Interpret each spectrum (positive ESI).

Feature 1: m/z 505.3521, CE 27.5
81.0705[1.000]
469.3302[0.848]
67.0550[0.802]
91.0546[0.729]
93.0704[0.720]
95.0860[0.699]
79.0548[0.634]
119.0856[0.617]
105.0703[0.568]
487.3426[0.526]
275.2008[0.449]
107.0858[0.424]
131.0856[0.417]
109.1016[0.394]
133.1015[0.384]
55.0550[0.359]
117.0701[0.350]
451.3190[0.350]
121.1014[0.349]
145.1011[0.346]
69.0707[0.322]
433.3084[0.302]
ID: Composition C30H49O6+; not identified further.
Fragment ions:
  487.3426 = C30H47O5+ (loss of H2O)
  275.2008 = C18H27O2+
  145.1011 = C11H13+
  133.1015 = C10H13+
  131.0856 = C10H11+
  121.1014 = C9H13+
  119.0856 = C9H11+
  117.0701 = C9H9+
  109.1016 = C8H13+
  107.0858 = C8H11+
  105.0703 = C8H9+
  95.0860 = C7H11+
  93.0704 = C7H9+
  91.0546 = C7H7+
  81.0705 = C6H9+
  79.0548 = C6H7+
  69.0707 = C5H9+
  67.0550 = C5H7+
  55.0550 = C4H7+

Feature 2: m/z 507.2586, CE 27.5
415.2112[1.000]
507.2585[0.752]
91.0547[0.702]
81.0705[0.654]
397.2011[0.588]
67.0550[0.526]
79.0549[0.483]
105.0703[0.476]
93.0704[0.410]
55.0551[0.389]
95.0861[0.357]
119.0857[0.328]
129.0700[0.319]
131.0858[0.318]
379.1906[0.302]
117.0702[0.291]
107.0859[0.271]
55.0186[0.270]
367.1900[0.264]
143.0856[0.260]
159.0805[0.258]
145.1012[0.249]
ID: Ion formula probably C27H39O9+.
Fragment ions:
  507.2585 = C27H39O9+ (precursor)
  415.2112 = C24H31O6+ (loss of C3H8O3)
  397.2011 = C24H29O5+
  379.1906 = C24H27O4+
  159.0805 = C11H11O+
  145.1012 = C11H13+
  143.0856 = C11H11+
  131.0858 = C10H11+
  129.0700 = C10H9+
  119.0857 = C9H11+
  117.0702 = C9H9+
  107.0859 = C8H11+
  105.0703 = C8H9+
  95.0861 = C7H11+
  93.0704 = C7H9+
  91.0547 = C7H7+
  81.0705 = C6H9+
  79.0549 = C6H7+
  67.0550 = C5H7+
  55.0551 = C4H7+
  55.0186 = C3H3O+

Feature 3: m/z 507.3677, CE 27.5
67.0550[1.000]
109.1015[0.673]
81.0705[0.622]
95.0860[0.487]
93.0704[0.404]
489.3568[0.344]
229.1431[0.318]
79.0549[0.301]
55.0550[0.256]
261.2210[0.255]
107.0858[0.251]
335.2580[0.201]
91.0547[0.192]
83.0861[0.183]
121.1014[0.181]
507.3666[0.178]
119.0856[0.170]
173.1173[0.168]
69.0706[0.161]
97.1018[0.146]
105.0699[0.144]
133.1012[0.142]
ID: Composition C30H51O6+; not identified further.
Fragment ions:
  507.3666 = C30H51O6+ (precursor)
  335.2580 = C21H35O3+
  261.2210 = C18H29O+
  229.1431 = C12H21O4+
  173.1173 = C9H17O3+
  133.1012 = C10H13+
  121.1014 = C9H13+
  119.0856 = C9H11+
  109.1015 = C8H13+
  107.0858 = C8H11+
  105.0699 = C8H9+
  97.1018 = C7H13+
  95.0860 = C7H11+
  93.0704 = C7H9+
  91.0547 = C7H7+
  83.0861 = C6H11+
  81.0705 = C6H9+
  79.0549 = C6H7+
  69.0706 = C5H9+
  67.0550 = C5H7+
  55.0550 = C4H7+

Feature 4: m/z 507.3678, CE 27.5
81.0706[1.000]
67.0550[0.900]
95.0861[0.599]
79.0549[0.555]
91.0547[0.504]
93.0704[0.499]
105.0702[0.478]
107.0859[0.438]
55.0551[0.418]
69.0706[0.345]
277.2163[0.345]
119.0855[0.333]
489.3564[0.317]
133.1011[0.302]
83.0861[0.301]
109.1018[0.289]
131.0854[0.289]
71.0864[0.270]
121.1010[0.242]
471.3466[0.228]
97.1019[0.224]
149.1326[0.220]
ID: Composition C30H51O6+; not identified further.
Fragment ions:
  471.3466 = C30H47O4+ (loss of 2 H2O)
  277.2163 = C18H29O2+
  149.1326 = C11H17+
  133.1011 = C10H13+
  131.0854 = C10H11+
  121.1010 = C9H13+
  119.0855 = C9H11+
  109.1018 = C8H13+
  107.0859 = C8H11+
  105.0702 = C8H9+
  97.1019 = C7H13+
  95.0861 = C7H11+
  93.0704 = C7H9+
  91.0547 = C7H7+
  83.0861 = C6H11+
  81.0706 = C6H9+
  79.0549 = C6H7+
  71.0864 = C5H11+
  69.0706 = C5H9+
  67.0550 = C5H7+
  55.0551 = C4H7+

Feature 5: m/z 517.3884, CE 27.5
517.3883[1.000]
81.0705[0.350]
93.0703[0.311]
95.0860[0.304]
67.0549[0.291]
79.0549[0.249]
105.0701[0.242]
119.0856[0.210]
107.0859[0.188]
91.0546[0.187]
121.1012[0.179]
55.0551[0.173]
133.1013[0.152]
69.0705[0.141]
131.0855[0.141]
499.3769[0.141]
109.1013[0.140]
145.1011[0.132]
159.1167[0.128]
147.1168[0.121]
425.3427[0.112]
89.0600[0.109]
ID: Composition C32H53O5+; not identified further.
Fragment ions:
  517.3883 = C32H53O5+ (precursor)
  425.3427 = C29H45O2+ (loss of C3H8O3)
  159.1167 = C12H15+
  147.1168 = C11H15+
  145.1011 = C11H13+
  133.1013 = C10H13+
  131.0855 = C10H11+
  121.1012 = C9H13+
  119.0856 = C9H11+
  109.1013 = C8H13+
  107.0859 = C8H11+
  105.0701 = C8H9+
  95.0860 = C7H11+
  93.0703 = C7H9+
  91.0546 = C7H7+
  81.0705 = C6H9+
  79.0549 = C6H7+
  69.0705 = C5H9+
  67.0549 = C5H7+
  55.0551 = C4H7+

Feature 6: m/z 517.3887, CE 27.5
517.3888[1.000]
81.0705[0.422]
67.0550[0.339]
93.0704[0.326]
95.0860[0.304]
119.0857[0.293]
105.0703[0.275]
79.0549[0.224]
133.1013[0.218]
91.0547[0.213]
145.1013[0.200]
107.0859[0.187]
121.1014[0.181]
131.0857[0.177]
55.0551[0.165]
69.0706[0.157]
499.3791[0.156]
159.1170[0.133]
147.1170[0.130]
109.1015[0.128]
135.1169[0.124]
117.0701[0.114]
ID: Composition C32H53O5+; not identified further.
Fragment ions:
  517.3888 = C32H53O5+ (precursor)
  499.3791 = C32H51O4+ (loss of H2O)
  159.1170 = C12H15+
  147.1170 = C11H15+
  145.1013 = C11H13+
  135.1169 = C10H15+
  133.1013 = C10H13+
  131.0857 = C10H11+
  121.1014 = C9H13+
  119.0857 = C9H11+
  117.0701 = C9H9+
  109.1015 = C8H13+
  107.0859 = C8H11+
  105.0703 = C8H9+
  95.0860 = C7H11+
  93.0704 = C7H9+
  91.0547 = C7H7+
  81.0705 = C6H9+
  79.0549 = C6H7+
  69.0706 = C5H9+
  67.0550 = C5H7+
  55.0551 = C4H7+

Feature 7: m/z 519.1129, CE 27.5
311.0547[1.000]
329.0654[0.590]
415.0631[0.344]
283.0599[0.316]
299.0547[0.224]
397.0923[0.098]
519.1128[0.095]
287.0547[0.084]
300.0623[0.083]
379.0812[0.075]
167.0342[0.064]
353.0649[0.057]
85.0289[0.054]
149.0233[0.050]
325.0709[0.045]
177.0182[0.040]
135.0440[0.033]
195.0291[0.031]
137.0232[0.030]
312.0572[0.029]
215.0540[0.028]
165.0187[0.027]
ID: C24H23O13+; most likely C24H22O13 as [M+H]+. No structure assigned. Likely class: Flavonoids.
Fragment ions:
  519.1128 = C24H23O13+ (precursor)
  397.0923 = C21H17O8+
  379.0812 = C21H15O7+
  329.0654 = C17H13O7+
  325.0709 = C18H13O6+
  311.0547 = C17H11O6+
  299.0547 = C16H11O6+
  287.0547 = C15H11O6+
  283.0599 = C16H11O5+
  177.0182 = C9H5O4+
  167.0342 = C8H7O4+
  149.0233 = C8H5O3+
  85.0289 = C4H5O2+

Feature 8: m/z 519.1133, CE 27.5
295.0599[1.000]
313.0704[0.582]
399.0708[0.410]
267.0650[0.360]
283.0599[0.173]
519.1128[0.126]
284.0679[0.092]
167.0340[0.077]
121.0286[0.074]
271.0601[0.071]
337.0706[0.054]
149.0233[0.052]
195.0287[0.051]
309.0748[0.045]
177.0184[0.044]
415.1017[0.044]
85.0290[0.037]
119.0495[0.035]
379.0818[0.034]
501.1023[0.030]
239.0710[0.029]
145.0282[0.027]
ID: Best formula C24H22O13 as [M+H]+; not identified further.
Fragment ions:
  519.1128 = C24H23O13+ (precursor)
  399.0708 = C20H15O9+
  337.0706 = C19H13O6+
  313.0704 = C17H13O6+
  295.0599 = C17H11O5+
  283.0599 = C16H11O5+
  271.0601 = C15H11O5+
  267.0650 = C16H11O4+
  195.0287 = C9H7O5+
  177.0184 = C9H5O4+
  167.0340 = C8H7O4+
  149.0233 = C8H5O3+
  121.0286 = C7H5O2+

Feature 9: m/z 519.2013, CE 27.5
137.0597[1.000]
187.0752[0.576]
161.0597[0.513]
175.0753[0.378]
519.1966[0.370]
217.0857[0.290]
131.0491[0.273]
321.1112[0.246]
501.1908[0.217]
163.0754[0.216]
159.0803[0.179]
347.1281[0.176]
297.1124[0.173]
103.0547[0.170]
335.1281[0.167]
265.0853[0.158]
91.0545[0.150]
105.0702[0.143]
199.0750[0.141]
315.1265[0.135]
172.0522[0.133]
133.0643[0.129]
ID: Composition C30H31O8+; not identified further.
Fragment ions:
  519.1966 = C30H31O8+ (precursor)
  501.1908 = C30H29O7+ (loss of H2O)
  347.1281 = C22H19O4+
  335.1281 = C21H19O4+
  297.1124 = C18H17O4+
  217.0857 = C13H13O3+
  199.0750 = C13H11O2+
  187.0752 = C12H11O2+
  175.0753 = C11H11O2+
  172.0522 = C11H8O2+•
  163.0754 = C10H11O2+
  161.0597 = C10H9O2+
  159.0803 = C11H11O+
  137.0597 = C8H9O2+
  133.0643 = C9H9O+
  131.0491 = C9H7O+
  105.0702 = C8H9+
  103.0547 = C8H7+
  91.0545 = C7H7+

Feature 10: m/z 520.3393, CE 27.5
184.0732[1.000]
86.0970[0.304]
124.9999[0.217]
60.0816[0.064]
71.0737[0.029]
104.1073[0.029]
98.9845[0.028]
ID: Lipid: LPC 18:2 (C26H50NO7P, [M+H]+). Double-bond position and branching are not determined.
Fragment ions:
  184.0732 = C5H15NO4P+
  124.9999 = C2H6O4P+
  86.0970 = C5H12N+
  60.0816 = C3H10N+

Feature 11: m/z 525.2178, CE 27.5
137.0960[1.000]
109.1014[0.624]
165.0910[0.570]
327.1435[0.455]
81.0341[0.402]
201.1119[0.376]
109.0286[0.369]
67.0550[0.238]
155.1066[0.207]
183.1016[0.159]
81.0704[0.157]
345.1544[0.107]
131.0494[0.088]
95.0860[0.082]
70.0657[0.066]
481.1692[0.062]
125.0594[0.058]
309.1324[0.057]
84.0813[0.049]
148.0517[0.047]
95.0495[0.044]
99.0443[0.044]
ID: Composition C22H37O14+; not identified further.
Fragment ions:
  345.1544 = C16H25O8+
  327.1435 = C16H23O7+
  201.1119 = C10H17O4+
  183.1016 = C10H15O3+
  165.0910 = C10H13O2+
  155.1066 = C9H15O2+
  137.0960 = C9H13O+
  131.0494 = C9H7O+
  125.0594 = C7H9O2+
  109.1014 = C8H13+
  109.0286 = C6H5O2+
  99.0443 = C5H7O2+
  95.0860 = C7H11+
  95.0495 = C6H7O+
  81.0704 = C6H9+
  81.0341 = C5H5O+
  67.0550 = C5H7+

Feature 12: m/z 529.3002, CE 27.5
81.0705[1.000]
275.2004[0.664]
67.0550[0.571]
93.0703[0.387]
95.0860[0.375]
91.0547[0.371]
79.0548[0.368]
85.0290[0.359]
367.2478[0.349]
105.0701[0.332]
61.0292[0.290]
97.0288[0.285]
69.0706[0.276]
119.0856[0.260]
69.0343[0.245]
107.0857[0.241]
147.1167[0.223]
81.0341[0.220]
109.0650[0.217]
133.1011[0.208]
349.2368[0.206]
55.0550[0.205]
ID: Composition C27H45O10+; not identified further.
Ranked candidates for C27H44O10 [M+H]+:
  CCC=CCC1C(=O)C=CC1CCCCCCCC(=O)OCC(O)COC1OC(CO)C(O)C(O)C1O, p=0.11
  other, p=0.89
Fragment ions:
  367.2478 = C21H35O5+
  275.2004 = C18H27O2+
  147.1167 = C11H15+
  133.1011 = C10H13+
  119.0856 = C9H11+
  109.0650 = C7H9O+
  107.0857 = C8H11+
  105.0701 = C8H9+
  97.0288 = C5H5O2+
  95.0860 = C7H11+
  93.0703 = C7H9+
  91.0547 = C7H7+
  85.0290 = C4H5O2+
  81.0705 = C6H9+
  81.0341 = C5H5O+
  79.0548 = C6H7+
  69.0706 = C5H9+
  69.0343 = C4H5O+
  67.0550 = C5H7+
  61.0292 = C2H5O2+
  55.0550 = C4H7+

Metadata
Organism listed for the study: Passiflora edulis
MS platform: Q Exactive
Project: Reference metabolome of Passiflora edulis, several tissues, redundant spectra removed
